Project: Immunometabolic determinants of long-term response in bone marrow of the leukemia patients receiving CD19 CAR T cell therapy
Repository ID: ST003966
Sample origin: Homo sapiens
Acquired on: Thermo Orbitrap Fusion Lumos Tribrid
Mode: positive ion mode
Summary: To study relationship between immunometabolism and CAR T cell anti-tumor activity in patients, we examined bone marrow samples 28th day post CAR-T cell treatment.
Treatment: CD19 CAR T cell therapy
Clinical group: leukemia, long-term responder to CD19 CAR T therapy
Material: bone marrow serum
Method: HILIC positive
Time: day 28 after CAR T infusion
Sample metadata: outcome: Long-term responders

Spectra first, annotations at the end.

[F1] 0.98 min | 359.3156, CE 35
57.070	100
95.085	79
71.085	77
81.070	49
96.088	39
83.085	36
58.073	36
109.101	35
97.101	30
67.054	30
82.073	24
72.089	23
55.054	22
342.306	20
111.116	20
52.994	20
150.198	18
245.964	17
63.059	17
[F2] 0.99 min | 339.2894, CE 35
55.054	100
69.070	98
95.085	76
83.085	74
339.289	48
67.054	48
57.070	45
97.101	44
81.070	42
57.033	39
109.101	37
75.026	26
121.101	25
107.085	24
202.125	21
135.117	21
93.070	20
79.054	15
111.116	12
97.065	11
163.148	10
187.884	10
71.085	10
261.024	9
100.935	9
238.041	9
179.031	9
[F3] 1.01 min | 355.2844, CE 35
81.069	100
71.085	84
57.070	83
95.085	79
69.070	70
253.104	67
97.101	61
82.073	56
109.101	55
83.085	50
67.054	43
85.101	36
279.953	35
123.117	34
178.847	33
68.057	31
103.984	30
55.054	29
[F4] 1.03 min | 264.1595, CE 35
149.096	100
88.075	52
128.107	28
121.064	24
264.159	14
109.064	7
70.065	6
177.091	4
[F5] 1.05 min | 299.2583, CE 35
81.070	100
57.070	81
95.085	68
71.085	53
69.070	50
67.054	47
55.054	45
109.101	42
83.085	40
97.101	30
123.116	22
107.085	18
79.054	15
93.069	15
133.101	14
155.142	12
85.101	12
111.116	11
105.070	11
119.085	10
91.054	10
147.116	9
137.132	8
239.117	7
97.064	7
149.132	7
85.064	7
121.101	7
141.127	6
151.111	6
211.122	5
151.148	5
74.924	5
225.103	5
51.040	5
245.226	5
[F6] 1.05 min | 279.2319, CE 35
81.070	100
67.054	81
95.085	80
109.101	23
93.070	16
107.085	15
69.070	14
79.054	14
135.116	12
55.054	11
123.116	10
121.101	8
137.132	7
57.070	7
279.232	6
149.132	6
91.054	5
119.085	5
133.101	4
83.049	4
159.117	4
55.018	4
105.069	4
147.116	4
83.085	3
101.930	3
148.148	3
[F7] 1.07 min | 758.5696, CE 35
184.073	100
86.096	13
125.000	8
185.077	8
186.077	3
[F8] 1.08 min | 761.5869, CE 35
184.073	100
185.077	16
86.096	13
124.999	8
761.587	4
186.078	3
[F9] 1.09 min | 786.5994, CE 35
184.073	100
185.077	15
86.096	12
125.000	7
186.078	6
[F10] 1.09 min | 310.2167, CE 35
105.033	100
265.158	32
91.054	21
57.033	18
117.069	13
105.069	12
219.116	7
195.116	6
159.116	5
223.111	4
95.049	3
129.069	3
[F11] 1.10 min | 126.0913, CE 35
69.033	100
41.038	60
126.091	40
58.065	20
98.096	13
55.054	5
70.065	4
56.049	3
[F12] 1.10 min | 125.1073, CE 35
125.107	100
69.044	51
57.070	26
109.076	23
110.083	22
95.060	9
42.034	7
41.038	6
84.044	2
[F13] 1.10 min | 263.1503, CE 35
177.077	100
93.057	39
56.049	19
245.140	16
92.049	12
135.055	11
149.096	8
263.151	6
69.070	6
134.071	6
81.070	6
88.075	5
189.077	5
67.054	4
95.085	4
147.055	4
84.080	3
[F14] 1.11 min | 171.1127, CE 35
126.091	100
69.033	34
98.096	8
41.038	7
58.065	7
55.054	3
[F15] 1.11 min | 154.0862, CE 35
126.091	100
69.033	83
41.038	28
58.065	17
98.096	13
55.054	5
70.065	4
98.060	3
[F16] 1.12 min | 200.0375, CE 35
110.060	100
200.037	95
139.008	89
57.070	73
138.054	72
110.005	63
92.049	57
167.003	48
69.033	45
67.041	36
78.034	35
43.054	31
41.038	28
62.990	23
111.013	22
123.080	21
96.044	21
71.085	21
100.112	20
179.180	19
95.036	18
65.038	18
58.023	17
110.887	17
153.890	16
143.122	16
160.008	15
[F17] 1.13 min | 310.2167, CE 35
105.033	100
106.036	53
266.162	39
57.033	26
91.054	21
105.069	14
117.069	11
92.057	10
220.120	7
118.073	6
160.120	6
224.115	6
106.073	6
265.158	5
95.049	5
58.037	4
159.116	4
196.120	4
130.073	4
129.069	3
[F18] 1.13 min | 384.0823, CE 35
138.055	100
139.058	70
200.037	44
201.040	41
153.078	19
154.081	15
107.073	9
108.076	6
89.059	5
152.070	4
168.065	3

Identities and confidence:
F1 (359.3156): Tentative: MG 18:0 (C21H42O4, [M+H]+).
Assigned peaks: 55.054 = C4H7+; 57.070 = C4H9+; 67.054 = C5H7+; 71.085 = C5H11+; 81.070 = C6H9+; 83.085 = C6H11+; 95.085 = C7H11+; 97.101 = C7H13+; 109.101 = C8H13+; 111.116 = C8H15+
F2 (339.2894): C21H39O3+; most likely C21H40O4 as [M+H-H2O]+. No structure assigned.
Assigned peaks: 55.054 = C4H7+; 57.033 = C3H5O+; 57.070 = C4H9+; 67.054 = C5H7+; 69.070 = C5H9+; 71.085 = C5H11+; 79.054 = C6H7+; 81.070 = C6H9+; 83.085 = C6H11+; 93.070 = C7H9+; 95.085 = C7H11+; 97.065 = C6H9O+; 97.101 = C7H13+; 107.085 = C8H11+; 109.101 = C8H13+; 111.116 = C8H15+; 121.101 = C9H13+; 135.117 = C10H15+; 163.148 = C12H19+ (loss of C9H20O3); 339.289 = C21H39O3+ precursor
F3 (355.2844): The ion is C21H39O4+.
Assigned peaks: 55.054 = C4H7+; 57.070 = C4H9+; 67.054 = C5H7+; 69.070 = C5H9+; 71.085 = C5H11+; 81.069 = C6H9+; 83.085 = C6H11+; 85.101 = C6H13+; 95.085 = C7H11+; 97.101 = C7H13+; 109.101 = C8H13+; 123.117 = C9H15+
F4 (264.1595): C15H22NO3+; most likely C15H21NO3 as [M+H]+. No structure assigned.
Assigned peaks: 70.065 = C4H8N+ (loss of C11H14O3); 88.075 = C4H10NO+ (loss of C11H12O2); 109.064 = C7H9O+ (loss of C8H13NO2); 121.064 = C8H9O+ (loss of C7H13NO2); 128.107 = C7H14NO+ (loss of C8H8O2); 149.096 = C10H13O+ (loss of C5H9NO2); 264.159 = C15H22NO3+ precursor
Ranked candidates for C15H21NO3 [M+H]+: 1-(4-methoxyphenyl)-2-methyl-2-morpholin-4-ylpropan-1-one, COc1ccc(C(=O)C(C)(C)N2CCOCC2)cc1 (49%); 1-(3-methoxyphenyl)-2-methyl-2-morpholin-4-ylpropan-1-one, COc1cccc(C(=O)C(C)(C)N2CCOCC2)c1 (26%); not listed (25%)
F5 (299.2583): The ion is C18H35O3+. Class: Fatty Acyls.
Assigned peaks: 55.054 = C4H7+; 57.070 = C4H9+; 67.054 = C5H7+; 69.070 = C5H9+; 71.085 = C5H11+; 79.054 = C6H7+; 81.070 = C6H9+; 83.085 = C6H11+; 85.064 = C5H9O+; 85.101 = C6H13+; 91.054 = C7H7+; 93.069 = C7H9+; 95.085 = C7H11+; 97.064 = C6H9O+; 97.101 = C7H13+; 105.070 = C8H9+ (loss of C10H26O3); 107.085 = C8H11+ (loss of C10H24O3); 109.101 = C8H13+ (loss of C10H22O3); 111.116 = C8H15+ (loss of C10H20O3); 119.085 = C9H11+ (loss of C9H24O3); 121.101 = C9H13+ (loss of C9H22O3); 123.116 = C9H15+ (loss of C9H20O3); 133.101 = C10H13+ (loss of C8H22O3); 137.132 = C10H17+ (loss of C8H18O3); 141.127 = C9H17O+ (loss of C9H18O2); 147.116 = C11H15+ (loss of C7H20O3); 149.132 = C11H17+ (loss of C7H18O3); 151.111 = C10H15O+ (loss of C8H20O2); 151.148 = C11H19+ (loss of C7H16O3); 155.142 = C10H19O+ (loss of C8H16O2); 245.226 = C18H29+ (loss of 3 H2O)
F6 (279.2319): The ion is C18H31O2+.
Assigned peaks: 55.054 = C4H7+; 57.070 = C4H9+; 67.054 = C5H7+; 69.070 = C5H9+; 79.054 = C6H7+; 81.070 = C6H9+ (loss of C12H22O2); 91.054 = C7H7+ (loss of C11H24O2); 93.070 = C7H9+ (loss of C11H22O2); 95.085 = C7H11+ (loss of C11H20O2); 107.085 = C8H11+ (loss of C10H20O2); 109.101 = C8H13+ (loss of C10H18O2); 119.085 = C9H11+ (loss of C9H20O2); 121.101 = C9H13+ (loss of C9H18O2); 123.116 = C9H15+ (loss of C9H16O2); 133.101 = C10H13+ (loss of C8H18O2); 135.116 = C10H15+ (loss of C8H16O2); 137.132 = C10H17+ (loss of C8H14O2); 149.132 = C11H17+ (loss of C7H14O2); 279.232 = C18H31O2+ precursor
F7 (758.5696): Fragments are those of a phosphatidylcholine. Mass fits PC 34:2, C42H80NO8P, as [M+H]+.
Assigned peaks: 86.096 = C5H12N+; 125.000 = C2H6O4P+; 184.073 = C5H15NO4P+
F8 (761.5869): Unassigned.
F9 (786.5994): Level 3: PC 36:2 | C44H84NO8P | [M+H]+.
Assigned peaks: 86.096 = C5H12N+; 125.000 = C2H6O4P+; 184.073 = C5H15NO4P+
F10 (310.2167): [M+H]+ of Methadone (C21H27NO); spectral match. CCC(=O)C(CC(C)N(C)C)(c1ccccc1)c1ccccc1.
Assigned peaks: 57.033 = C3H5O+; 91.054 = C7H7+; 105.033 = C7H5O+; 105.069 = C8H9+; 117.069 = C9H9+ (loss of C12H19NO); 129.069 = C10H9+ (loss of C11H19NO); 159.116 = C12H15+ (loss of C9H13NO); 195.116 = C15H15+ (loss of C6H13NO); 223.111 = C16H15O+ (loss of C5H13N); 265.158 = C19H21O+ (loss of C2H7N)
F11 (126.0913): The ion is C7H12NO+. Possibly formed in the source.
Assigned peaks: 41.038 = C3H5+ (loss of C4H7NO); 55.054 = C4H7+ (loss of C3H5NO); 58.065 = C3H8N+ (loss of C4H4O); 69.033 = C4H5O+ (loss of C3H7N); 70.065 = C4H8N+ (loss of C3H4O); 98.096 = C6H12N+ (loss of CO); 126.091 = C7H12NO+ precursor
F12 (125.1073): The ion is C7H13N2+.
Assigned peaks: 41.038 = C3H5+ (loss of C4H8N2); 42.034 = C2H4N+ (loss of C5H9N); 57.070 = C4H9+ (loss of C3H4N2); 69.044 = C3H5N2+ (loss of C4H8); 95.060 = C5H7N2+ (loss of C2H6); 109.076 = C6H9N2+ (loss of CH4); 125.107 = C7H13N2+ precursor
F13 (263.1503): C13H19N4O2+; most likely C13H18N4O2 as [M+H]+. No structure assigned.
Assigned peaks: 56.049 = C3H6N+; 67.054 = C5H7+ (loss of C8H12N4O2); 69.070 = C5H9+ (loss of C8H10N4O2); 81.070 = C6H9+ (loss of C7H10N4O2); 88.075 = C4H10NO+ (loss of C9H9N3O); 92.049 = C6H6N+ (loss of C7H13N3O2); 93.057 = C6H7N+•; 134.071 = C7H8N3+ (loss of C6H11NO2); 135.055 = C7H7N2O+ (loss of C6H12N2O); 149.096 = C10H13O+ (loss of C3H6N4O); 177.077 = C8H9N4O+ (loss of C5H10O); 189.077 = C9H9N4O+ (loss of C4H10O); 245.140 = C13H17N4O+ (loss of H2O); 263.151 = C13H19N4O2+ precursor
F14 (171.1127): Levetiracetam, C8H14N2O2, [M+H]+, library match (level 2). SMILES CCC(C(N)=O)N1CCCC1=O.
Assigned peaks: 41.038 = C3H5+ (loss of C5H10N2O2); 55.054 = C4H7+ (loss of C4H8N2O2); 58.065 = C3H8N+ (loss of C5H7NO2); 69.033 = C4H5O+ (loss of C4H10N2O); 98.096 = C6H12N+ (loss of C2H3NO2); 126.091 = C7H12NO+ (loss of CH3NO)
F15 (154.0862): The ion is C8H12NO2+. Class: Carboxylic acids and derivatives.
Assigned peaks: 41.038 = C3H5+ (loss of C5H7NO2); 55.054 = C4H7+ (loss of C4H5NO2); 58.065 = C3H8N+ (loss of C5H4O2); 69.033 = C4H5O+ (loss of C4H7NO); 70.065 = C4H8N+ (loss of C4H4O2); 98.096 = C6H12N+ (loss of C2O2); 126.091 = C7H12NO+ (loss of CO)
F16 (200.0375): Ion formula probably C8H10NO3S+.
Assigned peaks: 41.038 = C3H5+ (loss of C5H5NO3S); 43.054 = C3H7+ (loss of C5H3NO3S); 62.990 = CH3OS+ (loss of C7H7NO2); 65.038 = C5H5+ (loss of C3H5NO3S); 69.033 = C4H5O+ (loss of C4H5NO2S); 78.034 = C5H4N+ (loss of C3H6O3S); 92.049 = C6H6N+ (loss of C2H4O3S); 95.036 = C5H5NO+•; 96.044 = C5H6NO+ (loss of C3H4O2S); 110.005 = C5H4NS+ (loss of C3H6O3); 110.060 = C6H8NO+ (loss of C2H2O2S); 111.013 = C5H5NS+•; 138.054 = C7H8NO2+ (loss of CH2OS); 139.008 = C6H5NOS+•; 167.003 = C7H5NO2S+•; 200.037 = C8H10NO3S+ precursor
F17 (310.2167): The ion is C21H28NO+.
Assigned peaks: 57.033 = C3H5O+; 91.054 = C7H7+; 95.049 = C6H7O+; 105.033 = C7H5O+; 105.069 = C8H9+; 117.069 = C9H9+ (loss of C12H19NO); 265.158 = C19H21O+ (loss of C2H7N)
F18 (384.0823): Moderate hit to Pantoprazole, COc1ccnc(CS(=O)c2nc3ccc(OC(F)F)cc3[nH]2)c1OC; C16H15F2N3O4S as [M+H]+. The formula is firmer than the structure.
Assigned peaks: 138.055 = C7H8NO2+; 152.070 = C8H10NO2+; 201.040 = C9H9F2NS+•
